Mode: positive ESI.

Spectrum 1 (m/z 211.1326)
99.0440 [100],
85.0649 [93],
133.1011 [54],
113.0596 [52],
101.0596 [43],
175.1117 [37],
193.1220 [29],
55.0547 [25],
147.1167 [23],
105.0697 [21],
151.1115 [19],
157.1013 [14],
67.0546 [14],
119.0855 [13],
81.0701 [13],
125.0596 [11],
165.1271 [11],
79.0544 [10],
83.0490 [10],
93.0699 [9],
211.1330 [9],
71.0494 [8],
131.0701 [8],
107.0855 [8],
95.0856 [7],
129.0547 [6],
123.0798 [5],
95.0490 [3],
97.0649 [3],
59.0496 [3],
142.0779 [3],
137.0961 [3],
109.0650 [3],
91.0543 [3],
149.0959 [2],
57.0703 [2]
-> Ion formula C12H19O3+; adduct and structure open. Estimated probability 1.00. Retention 568 s.
Peak formulas, by exact mass: 55.0547: C4H7+ | 67.0546: C5H7+ | 71.0494: C4H7O+ | 79.0544: C6H7+ | 81.0701: C6H9+ | 83.0490: C5H7O+ | 85.0649: C5H9O+ | 93.0699: C7H9+ | 95.0856: C7H11+ | 99.0440: C5H7O2+ | 101.0596: C5H9O2+ | 105.0697: C8H9+ | 107.0855: C8H11+ | 113.0596: C6H9O2+ | 119.0855: C9H11+ | 123.0798: C8H11O+ | 125.0596: C7H9O2+ | 129.0547: C6H9O3+ | 131.0701: C6H11O3+ | 133.1011: C10H13+ | 147.1167: C11H15+ | 151.1115: C10H15O+ | 157.1013: C12H13+ | 165.1271: C11H17O+ | 175.1117: C12H15O+ | 193.1220: C12H17O2+ | 211.1330: C12H19O3+ precursor

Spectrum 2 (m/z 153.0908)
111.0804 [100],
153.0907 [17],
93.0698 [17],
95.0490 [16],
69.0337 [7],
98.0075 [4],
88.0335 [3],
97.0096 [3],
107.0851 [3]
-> Ion formula C9H13O2+; adduct and structure open. Estimated probability 1.00. Retention 569 s.
Peak formulas, by exact mass: 69.0337: C4H5O+ | 93.0698: C7H9+ | 95.0490: C6H7O+ | 111.0804: C7H11O+ | 153.0907: C9H13O2+ precursor

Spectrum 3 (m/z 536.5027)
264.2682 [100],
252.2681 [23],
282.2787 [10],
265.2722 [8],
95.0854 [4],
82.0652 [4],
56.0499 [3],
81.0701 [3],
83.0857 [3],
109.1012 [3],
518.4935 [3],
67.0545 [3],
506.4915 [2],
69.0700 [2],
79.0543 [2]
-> [M+H]+ of Cer 18:1;O2/16:1, C34H65NO3 (rule-based lipid annotation). Retention 569 s.
Peak formulas, by exact mass: 82.0652: C5H8N+ | 95.0854: C7H11+ | 252.2681: C17H34N+ | 264.2682: C18H34N+ | 282.2787: C18H36NO+

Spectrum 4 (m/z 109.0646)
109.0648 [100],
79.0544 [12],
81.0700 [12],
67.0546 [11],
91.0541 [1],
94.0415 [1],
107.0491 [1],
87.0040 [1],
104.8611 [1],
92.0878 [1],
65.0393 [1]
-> Ion C7H9O+, likely [M+H]+ of C7H8O; structure open. Estimated probability 0.97. Retention 572 s.
Peak formulas, by exact mass: 65.0393: C5H5+ | 67.0546: C5H7+ | 79.0544: C6H7+ | 81.0700: C6H9+ | 91.0541: C7H7+ | 109.0648: C7H9O+ precursor

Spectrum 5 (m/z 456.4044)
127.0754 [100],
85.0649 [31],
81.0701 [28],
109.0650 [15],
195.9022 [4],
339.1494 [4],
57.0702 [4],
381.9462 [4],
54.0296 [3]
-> Tentative composition C27H54NO4+. Likely class: Fatty Acyls. Estimated probability 0.83. Retention 579 s.
Peak formulas, by exact mass: 81.0701: C6H9+ | 85.0649: C5H9O+ | 109.0650: C7H9O+ | 127.0754: C7H11O2+

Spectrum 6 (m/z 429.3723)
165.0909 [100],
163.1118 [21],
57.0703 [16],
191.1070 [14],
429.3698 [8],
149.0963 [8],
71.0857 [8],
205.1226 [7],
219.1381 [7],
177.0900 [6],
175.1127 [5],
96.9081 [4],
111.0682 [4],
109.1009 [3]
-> Ion formula C29H49O2+; adduct and structure open. Likely class: Prenol lipids. Estimated probability 0.99. Retention 603 s.
Peak formulas, by exact mass: 57.0703: C4H9+ | 71.0857: C5H11+ | 149.0963: C10H13O+ | 163.1118: C11H15O+ | 165.0909: C10H13O2+ | 177.0900: C11H13O2+ | 191.1070: C12H15O2+ | 205.1226: C13H17O2+ | 219.1381: C14H19O2+ | 429.3698: C29H49O2+ precursor

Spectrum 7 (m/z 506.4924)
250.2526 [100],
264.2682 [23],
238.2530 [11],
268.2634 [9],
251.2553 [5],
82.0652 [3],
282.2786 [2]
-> Ion C33H64NO2+, likely [M+H-H2O]+ of C33H65NO3; structure open. Likely class: Sphingolipids. Estimated probability 0.99. Retention 607 s.
Peak formulas, by exact mass: 238.2530: C16H32N+ | 250.2526: C17H32N+ | 264.2682: C18H34N+ | 268.2634: C17H34NO+

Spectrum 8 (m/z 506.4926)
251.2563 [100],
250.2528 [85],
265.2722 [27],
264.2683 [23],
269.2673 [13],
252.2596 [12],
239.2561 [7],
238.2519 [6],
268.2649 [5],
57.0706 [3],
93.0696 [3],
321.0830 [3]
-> No confident match or formula. Retention 610 s.

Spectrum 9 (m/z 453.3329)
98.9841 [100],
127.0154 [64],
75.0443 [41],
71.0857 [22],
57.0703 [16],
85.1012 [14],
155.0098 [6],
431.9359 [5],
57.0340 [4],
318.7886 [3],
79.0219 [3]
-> Ion C23H50O6P+, likely [M+H]+ of C23H49O6P; structure open. Likely class: Glycerophospholipids. Estimated probability 0.95. Retention 703 s.
Peak formulas, by exact mass: 57.0340: C3H5O+ | 57.0703: C4H9+ | 71.0857: C5H11+ | 75.0443: C3H7O2+ | 85.1012: C6H13+ | 98.9841: H4O4P+ | 127.0154: C2H8O4P+ | 155.0098: C3H8O5P+
Candidates for C23H49O6P [M+H]+, with the chance of each: CCCCCCCCCCCCCCCCCCOCC(O)COP(=O)(O)OCC (in silico) (0.14) | 2,3-dihydroxypropyl icosyl hydrogen phosphate, CCCCCCCCCCCCCCCCCCCCOP(=O)(O)OCC(O)CO (0.04) | other (0.82)

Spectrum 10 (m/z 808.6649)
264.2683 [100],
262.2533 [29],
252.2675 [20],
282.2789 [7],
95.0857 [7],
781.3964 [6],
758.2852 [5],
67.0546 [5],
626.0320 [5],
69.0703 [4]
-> hexosylceramide; HexCer 18:1;O2/24:2; C48H89NO8; [M+H]+. Double-bond positions are not determined. Retention 703 s.
Peak formulas, by exact mass: 67.0546: C5H7+ | 69.0703: C5H9+ | 95.0857: C7H11+ | 252.2675: C17H34N+ | 262.2533: C18H32N+ | 264.2683: C18H34N+ | 282.2789: C18H36NO+

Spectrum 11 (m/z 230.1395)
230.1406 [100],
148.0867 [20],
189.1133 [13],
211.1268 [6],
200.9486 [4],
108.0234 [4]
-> Ion formula C12H16N5+; adduct and structure open. Estimated probability 0.90. Retention 704 s.
Peak formulas, by exact mass: 148.0867: C8H10N3+ | 189.1133: C10H13N4+ | 230.1406: C12H16N5+ precursor

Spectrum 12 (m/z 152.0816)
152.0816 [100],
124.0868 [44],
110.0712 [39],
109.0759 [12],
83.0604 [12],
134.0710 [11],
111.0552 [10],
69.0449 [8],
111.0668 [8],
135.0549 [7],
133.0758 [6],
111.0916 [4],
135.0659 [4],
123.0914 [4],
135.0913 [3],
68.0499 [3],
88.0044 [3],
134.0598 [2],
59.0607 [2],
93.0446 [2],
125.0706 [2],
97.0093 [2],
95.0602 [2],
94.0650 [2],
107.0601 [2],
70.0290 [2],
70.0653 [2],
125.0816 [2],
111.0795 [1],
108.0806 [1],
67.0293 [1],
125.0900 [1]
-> Ion formula C7H10N3O+; adduct and structure open. Estimated probability 1.00. Retention 705 s.
Peak formulas, by exact mass: 59.0607: C2H7N2+ | 68.0499: C4H6N+ | 69.0449: C3H5N2+ | 70.0290: C3H4NO+ | 70.0653: C4H8N+ | 83.0604: C4H7N2+ | 93.0446: C5H5N2+ | 94.0650: C6H8N+ | 95.0602: C5H7N2+ | 107.0601: C6H7N2+ | 109.0759: C6H9N2+ | 110.0712: C5H8N3+ | 111.0552: C5H7N2O+ | 124.0868: C6H10N3+ | 125.0706: C6H9N2O+ | 134.0710: C7H8N3+ | 135.0549: C7H7N2O+ | 152.0816: C7H10N3O+ precursor

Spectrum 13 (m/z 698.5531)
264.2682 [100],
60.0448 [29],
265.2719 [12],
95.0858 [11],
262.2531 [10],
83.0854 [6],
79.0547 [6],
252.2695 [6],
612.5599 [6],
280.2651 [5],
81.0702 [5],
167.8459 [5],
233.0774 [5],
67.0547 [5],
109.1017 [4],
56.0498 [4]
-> Lipid: HexCer 18:1;O2/16:1 (C40H75NO8, [M+H]+). Retention 705 s.
Peak formulas, by exact mass: 60.0448: C2H6NO+ | 67.0547: C5H7+ | 79.0547: C6H7+ | 81.0702: C6H9+ | 83.0854: C6H11+ | 95.0858: C7H11+ | 109.1017: C8H13+ | 252.2695: C17H34N+ | 262.2531: C18H32N+ | 264.2682: C18H34N+

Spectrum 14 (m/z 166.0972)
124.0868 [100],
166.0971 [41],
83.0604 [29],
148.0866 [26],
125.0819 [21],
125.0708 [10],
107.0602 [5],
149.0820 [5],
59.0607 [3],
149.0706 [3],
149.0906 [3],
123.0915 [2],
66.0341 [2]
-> Ion formula C8H12N3O+; adduct and structure open. Estimated probability 0.99. Retention 706 s.
Peak formulas, by exact mass: 83.0604: C4H7N2+ | 107.0602: C6H7N2+ | 124.0868: C6H10N3+ | 125.0708: C6H9N2O+ | 148.0866: C8H10N3+ | 166.0971: C8H12N3O+ precursor

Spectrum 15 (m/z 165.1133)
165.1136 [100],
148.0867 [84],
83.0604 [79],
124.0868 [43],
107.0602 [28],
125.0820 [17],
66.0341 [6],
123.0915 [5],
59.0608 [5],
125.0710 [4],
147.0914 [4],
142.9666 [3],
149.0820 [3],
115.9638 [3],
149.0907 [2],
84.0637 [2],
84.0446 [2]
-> Ion formula C8H13N4+; adduct and structure open. Estimated probability 1.00. Retention 708 s.
Peak formulas, by exact mass: 59.0608: C2H7N2+ | 66.0341: C4H4N+ | 83.0604: C4H7N2+ | 107.0602: C6H7N2+ | 123.0915: C7H11N2+ | 124.0868: C6H10N3+ | 125.0820: C5H9N4+ | 148.0867: C8H10N3+ | 149.0820: C7H9N4+ | 165.1136: C8H13N4+ precursor

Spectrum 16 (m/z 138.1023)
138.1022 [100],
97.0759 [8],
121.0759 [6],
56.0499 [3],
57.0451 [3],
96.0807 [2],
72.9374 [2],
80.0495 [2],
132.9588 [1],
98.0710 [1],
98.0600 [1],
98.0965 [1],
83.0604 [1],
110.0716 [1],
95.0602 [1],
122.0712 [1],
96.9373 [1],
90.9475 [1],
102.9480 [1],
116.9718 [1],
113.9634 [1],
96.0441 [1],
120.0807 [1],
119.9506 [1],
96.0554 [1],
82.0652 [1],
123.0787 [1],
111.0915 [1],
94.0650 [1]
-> Ion formula C7H12N3+; adduct and structure open. Estimated probability 1.00. Retention 708 s.
Peak formulas, by exact mass: 56.0499: C3H6N+ | 57.0451: C2H5N2+ | 80.0495: C5H6N+ | 82.0652: C5H8N+ | 83.0604: C4H7N2+ | 94.0650: C6H8N+ | 95.0602: C5H7N2+ | 96.0554: C4H6N3+ | 96.0807: C6H10N+ | 97.0759: C5H9N2+ | 98.0710: C4H8N3+ | 98.0965: C6H12N+ | 110.0716: C5H8N3+ | 111.0915: C6H11N2+ | 121.0759: C7H9N2+ | 122.0712: C6H8N3+ | 138.1022: C7H12N3+ precursor

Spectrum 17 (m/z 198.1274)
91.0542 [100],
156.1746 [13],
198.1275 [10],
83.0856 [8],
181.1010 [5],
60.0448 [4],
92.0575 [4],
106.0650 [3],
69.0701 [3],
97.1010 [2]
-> Ion formula C14H16N+; adduct and structure open. Likely class: Benzene and substituted derivatives. Estimated probability 1.00. Retention 708 s.
Peak formulas, by exact mass: 83.0856: C6H11+ | 91.0542: C7H7+ | 181.1010: C14H13+ | 198.1275: C14H16N+ precursor

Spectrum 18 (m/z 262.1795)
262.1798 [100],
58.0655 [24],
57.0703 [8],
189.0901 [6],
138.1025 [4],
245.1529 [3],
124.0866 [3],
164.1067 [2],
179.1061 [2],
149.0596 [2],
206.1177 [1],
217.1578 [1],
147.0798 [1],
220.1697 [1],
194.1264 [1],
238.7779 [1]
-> Ion formula C16H24NO2+; adduct and structure open. Estimated probability 1.00. Retention 708 s.
Peak formulas, by exact mass: 57.0703: C4H9+ | 58.0655: C3H8N+ | 149.0596: C9H9O2+ | 164.1067: C10H14NO+ | 179.1061: C11H15O2+ | 189.0901: C12H13O2+ | 206.1177: C12H16NO2+ | 217.1578: C15H21O+ | 245.1529: C16H21O2+ | 262.1798: C16H24NO2+ precursor

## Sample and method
Organism or sample type: Homo sapiens
Instrument: Q Exactive
Study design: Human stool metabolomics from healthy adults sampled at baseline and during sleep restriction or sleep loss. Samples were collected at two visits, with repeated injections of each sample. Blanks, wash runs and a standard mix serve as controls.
Extract: ethanol-water (9:1)
Method: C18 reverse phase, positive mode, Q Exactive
Treatment: sleep restriction/sleep loss
Material: stool
Time: visit 1
Dataset: ONR Primary - Stool
Repository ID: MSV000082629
